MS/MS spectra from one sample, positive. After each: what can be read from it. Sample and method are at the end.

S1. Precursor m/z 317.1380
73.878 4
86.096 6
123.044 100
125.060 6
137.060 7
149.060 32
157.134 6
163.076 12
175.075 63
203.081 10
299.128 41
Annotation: The ion is C18H21O5+. Confidence 1.00. Retention 153 s.
Peak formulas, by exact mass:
123.044: C7H7O2+ (loss of C11H14O3)
125.060: C7H9O2+ (loss of C11H12O3)
137.060: C8H9O2+ (loss of C10H12O3)
149.060: C9H9O2+ (loss of C9H12O3)
163.076: C10H11O2+ (loss of C8H10O3)
175.075: C11H11O2+ (loss of C7H10O3)
299.128: C18H19O4+ (loss of H2O)

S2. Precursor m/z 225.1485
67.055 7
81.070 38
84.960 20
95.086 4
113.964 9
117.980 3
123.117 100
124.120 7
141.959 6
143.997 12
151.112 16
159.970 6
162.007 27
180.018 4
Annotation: The ion is C13H21O3+. Confidence 0.99. Retention 253 s.
Peak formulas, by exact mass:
67.055: C5H7+ (loss of C8H14O3)
81.070: C6H9+ (loss of C7H12O3)
123.117: C9H15+ (loss of C4H6O3)
151.112: C10H15O+ (loss of C3H6O2)

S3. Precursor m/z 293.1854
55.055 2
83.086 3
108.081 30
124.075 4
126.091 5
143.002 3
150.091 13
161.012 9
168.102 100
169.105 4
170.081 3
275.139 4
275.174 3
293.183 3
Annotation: The ion is C16H25N2O3+. Confidence 0.98. Retention 190 s.
Peak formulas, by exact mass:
108.081: C7H10N+ (loss of C9H15NO3)
126.091: C7H12NO+ (loss of C9H13NO2)
150.091: C9H12NO+ (loss of C7H13NO2)
168.102: C9H14NO2+ (loss of C7H11NO)
293.183: C16H25N2O3+ precursor

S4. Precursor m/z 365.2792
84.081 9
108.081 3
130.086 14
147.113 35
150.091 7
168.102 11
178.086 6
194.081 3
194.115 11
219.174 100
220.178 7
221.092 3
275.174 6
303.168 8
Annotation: C21H37N2O3+; most likely C21H36N2O3 as [M+H]+. No structure assigned. Confidence 0.93. Retention 220 s.
Candidates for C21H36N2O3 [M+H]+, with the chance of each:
CC(C)(C)c1cc(CNCCCCC(N)C(=O)O)cc(C(C)(C)C)c1O (in silico) (20%)
other (80%)
Peak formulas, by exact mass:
84.081: C5H10N+
130.086: C6H12NO2+
147.113: C6H15N2O2+
150.091: C9H12NO+
168.102: C9H14NO2+ (loss of C12H23NO)
178.086: C10H12NO2+ (loss of C11H25NO)
219.174: C15H23O+ (loss of C6H14N2O2)

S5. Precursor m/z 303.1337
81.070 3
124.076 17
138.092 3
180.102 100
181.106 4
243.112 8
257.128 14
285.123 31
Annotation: The ion is C16H19N2O4+. Confidence 0.99. Retention 218 s.
Peak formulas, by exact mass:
124.076: C7H10NO+ (loss of C9H9NO3)
180.102: C10H14NO2+ (loss of C6H5NO2)
243.112: C14H15N2O2+ (loss of C2H4O2)
257.128: C15H17N2O2+ (loss of CH2O2)
285.123: C16H17N2O3+ (loss of H2O)

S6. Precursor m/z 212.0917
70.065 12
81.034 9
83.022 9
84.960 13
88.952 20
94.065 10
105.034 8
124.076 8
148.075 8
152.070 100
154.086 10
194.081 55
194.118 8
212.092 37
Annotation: C10H14NO4+; most likely C10H13NO4 as [M+H]+. No structure assigned. Confidence 0.94. Retention 133 s.
Peak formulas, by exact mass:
70.065: C4H8N+ (loss of C6H6O4)
81.034: C5H5O+ (loss of C5H9NO3)
94.065: C6H8N+ (loss of C4H6O4)
105.034: C7H5O+ (loss of C3H9NO3)
124.076: C7H10NO+ (loss of C3H4O3)
148.075: C9H10NO+ (loss of CH2O2 + H2O)
152.070: C8H10NO2+ (loss of C2H4O2)
154.086: C8H12NO2+ (loss of C2H2O2)
194.081: C10H12NO3+ (loss of H2O)
212.092: C10H14NO4+ precursor

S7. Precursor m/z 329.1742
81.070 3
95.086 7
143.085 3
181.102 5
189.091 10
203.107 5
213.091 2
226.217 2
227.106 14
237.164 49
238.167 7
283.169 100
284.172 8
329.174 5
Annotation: The ion is C20H25O4+. Confidence 1.00. Retention 266 s.
Peak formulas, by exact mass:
95.086: C7H11+
181.102: C14H13+ (loss of C6H12O4)
189.091: C12H13O2+ (loss of C8H12O2)
203.107: C13H15O2+ (loss of C7H10O2)
227.106: C15H15O2+ (loss of C5H10O2)
237.164: C18H21+ (loss of C2H4O4)
283.169: C19H23O2+ (loss of CH2O2)
329.174: C20H25O4+ precursor

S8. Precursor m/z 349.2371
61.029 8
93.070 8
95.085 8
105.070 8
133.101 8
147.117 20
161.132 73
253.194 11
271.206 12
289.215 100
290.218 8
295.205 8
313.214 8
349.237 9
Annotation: The ion is C21H33O4+. Confidence 1.00. Retention 168 s.
Peak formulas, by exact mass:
61.029: C2H5O2+
93.070: C7H9+
95.085: C7H11+
105.070: C8H9+
133.101: C10H13+
147.117: C11H15+
161.132: C12H17+ (loss of C9H16O4)
253.194: C19H25+ (loss of C2H8O4)
271.206: C19H27O+ (loss of C2H6O3)
289.215: C19H29O2+ (loss of C2H4O2)
295.205: C21H27O+ (loss of 3 H2O)
349.237: C21H33O4+ precursor

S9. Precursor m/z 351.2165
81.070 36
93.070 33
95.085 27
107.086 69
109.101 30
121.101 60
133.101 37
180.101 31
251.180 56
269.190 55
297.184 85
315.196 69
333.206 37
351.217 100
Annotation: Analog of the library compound (CC(CCC(=O)O)C1CCC2C3C(=O)C(O)C4CC(O)CCC4(C)C3CCC12C); mass difference -56.0626, -C4H8. 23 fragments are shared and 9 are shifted. Formula C20H30O5, [M+H]+. The scaffold is a hypothesis. Retention 198 s.
Peak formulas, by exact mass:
81.070: C6H9+
93.070: C7H9+
95.085: C7H11+
107.086: C8H11+
109.101: C8H13+
121.101: C9H13+
133.101: C10H13+
251.180: C19H23+ (loss of CH8O5)
269.190: C19H25O+ (loss of CH6O4)
297.184: C20H25O2+ (loss of 3 H2O)
315.196: C20H27O3+ (loss of 2 H2O)
333.206: C20H29O4+ (loss of H2O)
351.217: C20H31O5+ precursor

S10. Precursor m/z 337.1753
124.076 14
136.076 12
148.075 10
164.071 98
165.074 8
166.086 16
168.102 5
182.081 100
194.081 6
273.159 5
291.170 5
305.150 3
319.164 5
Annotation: C17H25N2O5+; most likely C17H24N2O5 as [M+H]+. No structure assigned. Confidence 0.79. Retention 193 s.
Peak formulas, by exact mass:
124.076: C7H10NO+
136.076: C8H10NO+
148.075: C9H10NO+ (loss of C8H15NO4)
164.071: C9H10NO2+ (loss of C8H15NO3)
166.086: C9H12NO2+ (loss of C8H13NO3)
168.102: C9H14NO2+ (loss of C8H11NO3)
182.081: C9H12NO3+ (loss of C8H13NO2)
194.081: C10H12NO3+ (loss of C7H13NO2)
273.159: C16H21N2O2+ (loss of CH2O2 + H2O)
291.170: C16H23N2O3+ (loss of CH2O2)
319.164: C17H23N2O4+ (loss of H2O)

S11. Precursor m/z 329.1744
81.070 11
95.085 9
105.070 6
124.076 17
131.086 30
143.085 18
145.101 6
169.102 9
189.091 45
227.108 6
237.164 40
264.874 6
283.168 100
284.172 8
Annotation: The ion is C20H25O4+. Confidence 1.00. Retention 243 s.
Peak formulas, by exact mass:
81.070: C6H9+
95.085: C7H11+
105.070: C8H9+
131.086: C10H11+ (loss of C10H14O4)
143.085: C11H11+ (loss of C9H14O4)
145.101: C11H13+ (loss of C9H12O4)
169.102: C13H13+ (loss of C7H12O4)
189.091: C12H13O2+ (loss of C8H12O2)
237.164: C18H21+ (loss of C2H4O4)
283.168: C19H23O2+ (loss of CH2O2)

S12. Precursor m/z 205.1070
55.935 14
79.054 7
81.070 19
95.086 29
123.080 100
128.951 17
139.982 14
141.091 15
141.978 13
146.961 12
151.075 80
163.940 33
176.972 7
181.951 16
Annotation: C9H17O5+; most likely C9H16O5 as [M+H]+. No structure assigned. Confidence 0.99. Retention 126 s.
Candidates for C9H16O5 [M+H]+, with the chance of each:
4-hydroxynonanedioic acid, O=C(O)CCCCC(O)CCC(=O)O (7%)
3-hydroxynonanedioic acid, O=C(O)CCCCCC(O)CC(=O)O (in silico) (4%)
other (89%)
Peak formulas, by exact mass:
79.054: C6H7+ (loss of C3H10O5)
81.070: C6H9+ (loss of C3H8O5)
95.086: C7H11+ (loss of C2H6O5)
123.080: C8H11O+ (loss of CH6O4)
141.091: C8H13O2+ (loss of CH2O2 + H2O)
151.075: C9H11O2+ (loss of 3 H2O)

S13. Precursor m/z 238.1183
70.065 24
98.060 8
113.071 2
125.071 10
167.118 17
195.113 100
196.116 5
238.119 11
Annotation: The ion is C11H16N3O3+. Confidence 0.91. Retention 31 s.
Peak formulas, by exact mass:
70.065: C4H8N+ (loss of C7H8N2O3)
98.060: C5H8NO+ (loss of C6H8N2O2)
125.071: C6H9N2O+ (loss of C5H7NO2)
167.118: C9H15N2O+ (loss of C2HNO2)
195.113: C10H15N2O2+ (loss of HNCO)
238.119: C11H16N3O3+ precursor

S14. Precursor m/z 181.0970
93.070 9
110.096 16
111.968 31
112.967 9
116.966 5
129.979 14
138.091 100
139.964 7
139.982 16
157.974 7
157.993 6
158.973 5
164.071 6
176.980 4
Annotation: The ion is C9H13N2O2+. Confidence 0.98. Retention 39 s.
Peak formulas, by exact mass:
93.070: C7H9+ (loss of C2H4N2O2)
110.096: C7H12N+ (loss of C2HNO2)
138.091: C8H12NO+ (loss of HNCO)
164.071: C9H10NO2+ (loss of NH3)

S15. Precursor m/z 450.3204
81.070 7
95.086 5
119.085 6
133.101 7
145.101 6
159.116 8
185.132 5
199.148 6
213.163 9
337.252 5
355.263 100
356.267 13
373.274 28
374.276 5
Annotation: Level 3: related to the [M+H]+ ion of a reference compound, CC(CCC(=O)O)C1CCC2C3C(O)CC4CC(NCC(=O)O)CCC4(C)C3CC(O)C12C, with -O (-15.9949 Da). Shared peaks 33, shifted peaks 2. Formula C26H43NO5, [M+H]+. Reads as one oxygen fewer (a deoxy form). The link is tentative. Retention 260 s.
Peak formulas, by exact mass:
81.070: C6H9+
95.086: C7H11+
119.085: C9H11+
133.101: C10H13+
145.101: C11H13+
159.116: C12H15+
185.132: C14H17+
199.148: C15H19+
213.163: C16H21+
337.252: C24H33O+ (loss of C2H11NO4)
355.263: C24H35O2+ (loss of C2H9NO3)
373.274: C24H37O3+ (loss of C2H7NO2)

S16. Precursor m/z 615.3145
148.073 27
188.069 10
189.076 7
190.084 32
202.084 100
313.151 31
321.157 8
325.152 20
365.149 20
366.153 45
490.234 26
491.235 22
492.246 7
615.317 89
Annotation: C33H44N4NaO6+; most likely C33H44N4O6 as [M+Na]+. No structure assigned. Likely class: Tetrapyrroles and derivatives. Confidence 0.95. Retention 233 s.
Candidates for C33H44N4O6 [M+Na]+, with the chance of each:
Urobilinogen, CCC1=C(C)C(Cc2[nH]c(Cc3[nH]c(CC4NC(=O)C(C)=C4CC)c(C)c3CCC(=O)O)c(CCC(=O)O)c2C)NC1=O (60%)
CCC1=C(C)C(Cc2[nH]c(Cc3[nH]c(CC4NC(=O)C(CC)=C4C)c(C)c3CCC(=O)O)c(CCC(=O)O)c2C)NC1=O (8%)
other (32%)
Peak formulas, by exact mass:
148.073: C7H11NNaO+
188.069: C9H11NNaO2+
190.084: C9H13NNaO2+
202.084: C10H13NNaO2+
321.157: C18H22N2NaO2+
325.152: C17H22N2NaO3+
365.149: C21H21N2O4+
366.153: C16H22N4O6+•
492.246: C26H35N3NaO5+ (loss of C7H9NO)
615.317: C33H44N4NaO6+ precursor

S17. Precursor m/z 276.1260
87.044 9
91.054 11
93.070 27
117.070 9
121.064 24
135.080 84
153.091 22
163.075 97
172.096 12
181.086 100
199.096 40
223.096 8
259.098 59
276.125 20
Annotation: The ion is C12H22NO4S+. Confidence 0.99. Retention 150 s.
Peak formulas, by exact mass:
87.044: C4H7O2+ (loss of C8H15NO2S)
91.054: C7H7+ (loss of C5H15NO4S)
93.070: C7H9+ (loss of C5H13NO4S)
117.070: C9H9+ (loss of C3H13NO4S)
121.064: C8H9O+ (loss of C4H13NO3S)
135.080: C9H11O+ (loss of C3H11NO3S)
153.091: C9H13O2+ (loss of C3H9NO2S)
163.075: C10H11O2+ (loss of C2H11NO2S)
172.096: C8H14NO3+ (loss of C4H8OS)
181.086: C10H13O3+ (loss of C2H9NOS)
199.096: C10H15O4+ (loss of C2H7NS)
276.125: C12H22NO4S+ precursor

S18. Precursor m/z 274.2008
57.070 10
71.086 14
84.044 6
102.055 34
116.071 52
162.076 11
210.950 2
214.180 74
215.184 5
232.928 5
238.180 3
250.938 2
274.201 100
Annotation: C14H28NO4+; most likely C14H27NO4 as [M+H]+. No structure assigned. Likely class: Carboxylic acids and derivatives. Confidence 0.89. Retention 192 s.
Peak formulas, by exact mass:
57.070: C4H9+
71.086: C5H11+
84.044: C4H6NO+ (loss of C10H22O3)
102.055: C4H8NO2+ (loss of C10H20O2)
116.071: C5H10NO2+ (loss of C9H18O2)
162.076: C6H12NO4+ (loss of C8H16)
214.180: C12H24NO2+ (loss of C2H4O2)
274.201: C14H28NO4+ precursor

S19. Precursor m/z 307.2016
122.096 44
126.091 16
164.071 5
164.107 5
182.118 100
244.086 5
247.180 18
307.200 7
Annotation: Ion formula probably C17H27N2O3+. Confidence 0.51. Retention 153 s.
Peak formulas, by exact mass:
122.096: C8H12N+ (loss of C9H15NO3)
126.091: C7H12NO+ (loss of C10H15NO2)
164.071: C9H10NO2+ (loss of C8H17NO)
164.107: C10H14NO+ (loss of C7H13NO2)
182.118: C10H16NO2+ (loss of C7H11NO)
247.180: C15H23N2O+ (loss of C2H4O2)
307.200: C17H27N2O3+ precursor

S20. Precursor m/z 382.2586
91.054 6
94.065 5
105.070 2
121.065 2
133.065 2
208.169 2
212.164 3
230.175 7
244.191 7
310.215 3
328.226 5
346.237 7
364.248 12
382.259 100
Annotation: C21H36NO5+; most likely C21H35NO5 as [M+H]+. No structure assigned. Confidence 0.98. Retention 162 s.
Peak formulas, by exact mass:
91.054: C7H7+
94.065: C6H8N+
105.070: C8H9+
121.065: C8H9O+
133.065: C9H9O+
208.169: C13H22NO+ (loss of C8H14O4)
212.164: C12H22NO2+ (loss of C9H14O3)
230.175: C12H24NO3+ (loss of C9H12O2)
244.191: C13H26NO3+ (loss of C8H10O2)
310.215: C21H28NO+ (loss of H8O4)
328.226: C21H30NO2+ (loss of 3 H2O)
346.237: C21H32NO3+ (loss of 2 H2O)
364.248: C21H34NO4+ (loss of H2O)
382.259: C21H36NO5+ precursor

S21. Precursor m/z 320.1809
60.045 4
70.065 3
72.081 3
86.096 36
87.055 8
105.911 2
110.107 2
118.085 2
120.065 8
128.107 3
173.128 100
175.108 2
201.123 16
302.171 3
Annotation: C13H26N3O6+; most likely C13H25N3O6 as [M+H]+. No structure assigned. Confidence 0.98. Retention 29 s.
Candidates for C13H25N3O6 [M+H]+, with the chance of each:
Ser-Ile-Thr, CCC(C)C(NC(=O)C(N)CO)C(=O)NC(C(=O)O)C(C)O (43%)
Ser-Leu-Thr, CC(C)CC(NC(=O)C(N)CO)C(=O)NC(C(=O)O)C(C)O (7%)
other (50%)
Peak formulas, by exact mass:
60.045: C2H6NO+
86.096: C5H12N+
87.055: C3H7N2O+
120.065: C4H10NO3+
173.128: C8H17N2O2+ (loss of C5H9NO4)
201.123: C9H17N2O3+ (loss of C4H9NO3)

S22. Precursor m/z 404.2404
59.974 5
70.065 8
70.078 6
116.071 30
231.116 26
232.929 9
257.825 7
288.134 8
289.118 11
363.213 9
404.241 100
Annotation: C21H35NNaO5+; most likely C21H35NO5 as [M+Na]+. No structure assigned. Another ion of the same compound would help confirm this. Confidence 0.92. Retention 163 s.
Peak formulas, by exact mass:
70.065: C4H8N+
116.071: C5H10NO2+
288.134: C15H21NaO4+•
363.213: C19H32NaO5+ (loss of C2H3N)
404.241: C21H35NNaO5+ precursor

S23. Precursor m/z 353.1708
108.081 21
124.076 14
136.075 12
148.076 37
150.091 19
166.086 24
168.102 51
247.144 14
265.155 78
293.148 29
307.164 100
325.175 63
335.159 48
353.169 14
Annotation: Formula only (level 4): C17H24N2O6, [M+H]+. Retention 161 s.
Peak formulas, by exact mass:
108.081: C7H10N+
124.076: C7H10NO+
136.075: C8H10NO+
148.076: C9H10NO+
150.091: C9H12NO+
166.086: C9H12NO2+ (loss of C8H13NO4)
168.102: C9H14NO2+ (loss of C8H11NO4)
247.144: C14H19N2O2+ (loss of C3H6O4)
265.155: C14H21N2O3+ (loss of C3H4O3)
293.148: C15H21N2O4+ (loss of C2H4O2)
307.164: C16H23N2O4+ (loss of CH2O2)
325.175: C16H25N2O5+ (loss of CO)
335.159: C17H23N2O5+ (loss of H2O)
353.169: C17H25N2O6+ precursor

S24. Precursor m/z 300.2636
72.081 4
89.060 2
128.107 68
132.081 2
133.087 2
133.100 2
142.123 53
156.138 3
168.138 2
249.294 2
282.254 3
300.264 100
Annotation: The ion is C16H34N3O2+. Confidence 0.92. Retention 156 s.
Peak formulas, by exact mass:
72.081: C4H10N+
128.107: C7H14NO+ (loss of C9H20N2O)
142.123: C8H16NO+ (loss of C8H18N2O)
156.138: C9H18NO+ (loss of C7H16N2O)
282.254: C16H32N3O+ (loss of H2O)
300.264: C16H34N3O2+ precursor

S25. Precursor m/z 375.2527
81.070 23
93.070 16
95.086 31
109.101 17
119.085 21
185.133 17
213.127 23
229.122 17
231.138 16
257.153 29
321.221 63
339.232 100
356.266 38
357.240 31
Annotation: The ion is C23H35O4+. Confidence 1.00. Retention 257 s.
Candidates, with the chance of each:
CC(CC(=O)O)C1CCC2C3C(=O)CC4CC(O)CCC4(C)C3CC(O)C12C as [M+H-H2O]+ (40%)
CC12CCC(O)CC1CCC1C2CC(O)C2(C)C(C3=CC(=O)OC3)CCC12 as [M+H]+ (7%)
Digitoxigenin, CC12CCC(O)CC1CCC1C2CCC2(C)C(C3=CC(=O)OC3)CCC12O as [M+H]+ (4%)
CC12CCC(O)CC1CC(=O)C1C2CC(O)C2(C)C(CCCC(=O)O)CCC12 as [M+H-H2O]+ (3%)
other (46%)
Peak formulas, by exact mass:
81.070: C6H9+
93.070: C7H9+
95.086: C7H11+
109.101: C8H13+
119.085: C9H11+
185.133: C14H17+ (loss of C9H18O4)
213.127: C15H17O+ (loss of C8H18O3)
229.122: C15H17O2+ (loss of C8H18O2)
231.138: C15H19O2+ (loss of C8H16O2)
257.153: C17H21O2+ (loss of C6H14O2)
321.221: C23H29O+ (loss of 3 H2O)
339.232: C23H31O2+ (loss of 2 H2O)

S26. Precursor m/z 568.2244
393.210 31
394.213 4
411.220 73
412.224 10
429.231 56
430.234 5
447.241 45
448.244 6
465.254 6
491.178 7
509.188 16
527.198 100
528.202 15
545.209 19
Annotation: Not annotated. Retention 260 s.

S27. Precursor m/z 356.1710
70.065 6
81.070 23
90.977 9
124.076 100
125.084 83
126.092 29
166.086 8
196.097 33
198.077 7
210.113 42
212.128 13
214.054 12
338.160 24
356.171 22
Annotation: The ion is C17H26NO7+. Confidence 0.97. Retention 187 s.
Peak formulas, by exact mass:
70.065: C4H8N+
81.070: C6H9+
124.076: C7H10NO+
126.092: C7H12NO+
166.086: C9H12NO2+ (loss of C8H14O5)
196.097: C10H14NO3+ (loss of C7H12O4)
198.077: C9H12NO4+ (loss of C8H14O3)
210.113: C11H16NO3+ (loss of C6H10O4)
212.128: C11H18NO3+ (loss of C6H8O4)
338.160: C17H24NO6+ (loss of H2O)
356.171: C17H26NO7+ precursor

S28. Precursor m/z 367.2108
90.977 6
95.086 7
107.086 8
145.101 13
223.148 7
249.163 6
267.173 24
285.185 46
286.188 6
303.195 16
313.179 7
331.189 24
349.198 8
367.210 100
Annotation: C20H31O6+; most likely C20H30O6 as [M+H]+. No structure assigned. Confidence 0.91. Retention 224 s.
Candidates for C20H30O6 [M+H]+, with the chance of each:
CC1(C(=O)O)CCCC2(C)C1CCC13CC(CCC12O)C(O)(CO)C3=O (24%)
CC12CC(O)C3(O)C4(C)CCCC(C)(C(=O)O)C4CC(O)C3(CC1=O)C2 (11%)
Zythiostromic acid C, C=CC1C(=C)CCC2C1(O)C(O)CC1(O)C2(C)CCC(O)C1(C)C(=O)O (4%)
CC1C(=O)C23CC1CCC2(O)C1(C)CCCC(C)(C(=O)O)C1C(O)C3O (4%)
Chaparrolide, CC1CC(O)C(O)C2(C)C1CC1OC(=O)CC3C(C)C(O)C(=O)C2C13C (4%)
other (53%)
Peak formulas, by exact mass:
95.086: C7H11+
107.086: C8H11+
145.101: C11H13+
223.148: C17H19+ (loss of C3H12O6)
249.163: C19H21+ (loss of CH10O6)
285.185: C19H25O2+ (loss of CH6O4)
303.195: C19H27O3+ (loss of CH2O2 + H2O)
313.179: C20H25O3+ (loss of 3 H2O)
331.189: C20H27O4+ (loss of 2 H2O)
367.210: C20H31O6+ precursor

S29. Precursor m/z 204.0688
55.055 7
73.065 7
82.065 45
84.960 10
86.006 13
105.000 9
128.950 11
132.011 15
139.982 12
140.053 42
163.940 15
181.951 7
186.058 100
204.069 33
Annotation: The ion is C8H14NO3S+. Likely class: Carboxylic acids and derivatives. Confidence 0.93. Retention 40 s.
Peak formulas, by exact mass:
55.055: C4H7+ (loss of C4H7NO3S)
73.065: C4H9O+ (loss of C4H5NO2S)
82.065: C5H8N+ (loss of C3H6O3S)
86.006: C3H4NS+ (loss of C5H10O3)
105.000: C3H5O2S+ (loss of C5H9NO)
132.011: C4H6NO2S+ (loss of C4H8O)
140.053: C7H10NS+ (loss of CH2O2 + H2O)
186.058: C8H12NO2S+ (loss of H2O)
204.069: C8H14NO3S+ precursor

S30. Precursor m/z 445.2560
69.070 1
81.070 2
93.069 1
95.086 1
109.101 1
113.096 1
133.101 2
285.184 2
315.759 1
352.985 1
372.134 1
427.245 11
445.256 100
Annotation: C24H38NaO6+; most likely C24H38O6 as [M+Na]+. No structure assigned. Confidence 0.94. Retention 263 s.
Candidates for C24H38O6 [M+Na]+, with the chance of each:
CC(CCC(=O)O)C1CCC2C3C(=O)C(O)C4CC(O)CCC4(C)C3CC(O)C12C (22%)
CC(CCC(=O)O)C1CCC2C3C(O)CC4CC(O)CCC4(C)C3C(=O)C(O)C12C (18%)
CCCCC(C)CC(O)C=CC1C(O)CC(=O)C1CC(=O)C1CCC(C(=O)O)CC1 (15%)
CC(CCC(=O)O)C1CCC2C(C(=O)O)C(C3(C)CCCCC3C(=O)O)CCC12C (4%)
other (41%)
Peak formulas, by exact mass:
69.070: C5H9+
81.070: C6H9+
93.069: C7H9+
95.086: C7H11+
109.101: C8H13+
113.096: C7H13O+
133.101: C10H13+
285.184: C19H25O2+ (loss of C5H13NaO4)
427.245: C24H36NaO5+ (loss of H2O)
445.256: C24H38NaO6+ precursor

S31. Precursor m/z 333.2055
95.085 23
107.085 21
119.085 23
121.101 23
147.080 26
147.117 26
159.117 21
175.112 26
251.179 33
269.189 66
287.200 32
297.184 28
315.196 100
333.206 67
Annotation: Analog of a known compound (C=CC1(C)CC(O)C2(CCC3C(C)(C(=O)O)CCCC3(C)C2=O)C1); mass difference -2.0157, -H2. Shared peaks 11, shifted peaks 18. Formula C20H28O4, [M+H]+. Treat the relationship as a lead only. Retention 227 s.
Peak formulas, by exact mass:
107.085: C8H11+
119.085: C9H11+
121.101: C9H13+
147.080: C10H11O+ (loss of C10H18O3)
147.117: C11H15+ (loss of C9H14O4)
159.117: C12H15+ (loss of C8H14O4)
251.179: C19H23+ (loss of CH6O4)
269.189: C19H25O+ (loss of CH2O2 + H2O)
287.200: C19H27O2+ (loss of CH2O2)
297.184: C20H25O2+ (loss of 2 H2O)
315.196: C20H27O3+ (loss of H2O)
333.206: C20H29O4+ precursor

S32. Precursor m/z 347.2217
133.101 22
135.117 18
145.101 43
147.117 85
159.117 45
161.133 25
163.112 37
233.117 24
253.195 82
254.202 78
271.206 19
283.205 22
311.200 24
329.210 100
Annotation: The ion is C21H31O4+. Likely class: Steroids and steroid derivatives. Confidence 0.99. Retention 214 s.
Peak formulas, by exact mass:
133.101: C10H13+
135.117: C10H15+
145.101: C11H13+
147.117: C11H15+
159.117: C12H15+ (loss of C9H16O4)
161.133: C12H17+ (loss of C9H14O4)
163.112: C11H15O+ (loss of C10H16O3)
233.117: C14H17O3+ (loss of C7H14O)
253.195: C19H25+ (loss of C2H6O4)
254.202: C19H26+•
271.206: C19H27O+ (loss of C2H4O3)
283.205: C20H27O+ (loss of CH2O2 + H2O)
311.200: C21H27O2+ (loss of 2 H2O)
329.210: C21H29O3+ (loss of H2O)

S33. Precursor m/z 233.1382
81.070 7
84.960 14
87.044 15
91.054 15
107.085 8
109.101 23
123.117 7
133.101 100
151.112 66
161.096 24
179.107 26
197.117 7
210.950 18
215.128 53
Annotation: C11H21O5+; most likely C11H20O5 as [M+H]+. No structure assigned. Confidence 0.97. Retention 193 s.
Candidates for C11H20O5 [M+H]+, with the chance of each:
3-hydroxyundecanedioic acid, O=C(O)CCCCCCCC(O)CC(=O)O (45%)
other (55%)
Peak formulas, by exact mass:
81.070: C6H9+ (loss of C5H12O5)
87.044: C4H7O2+ (loss of C7H14O3)
91.054: C7H7+ (loss of C4H14O5)
107.085: C8H11+ (loss of C3H10O5)
109.101: C8H13+ (loss of C3H8O5)
123.117: C9H15+ (loss of C2H6O5)
133.101: C10H13+ (loss of CH8O5)
151.112: C10H15O+ (loss of CH6O4)
161.096: C11H13O+ (loss of H8O4)
179.107: C11H15O2+ (loss of 3 H2O)
197.117: C11H17O3+ (loss of 2 H2O)
215.128: C11H19O4+ (loss of H2O)

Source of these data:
Species: Mus musculus
Acquired on: Q Exactive
Preparation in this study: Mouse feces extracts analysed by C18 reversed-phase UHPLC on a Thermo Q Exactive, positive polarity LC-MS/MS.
Medium: high-fat diet
Material: feces
Genotype: wild type
Study: SEED - Fpr1
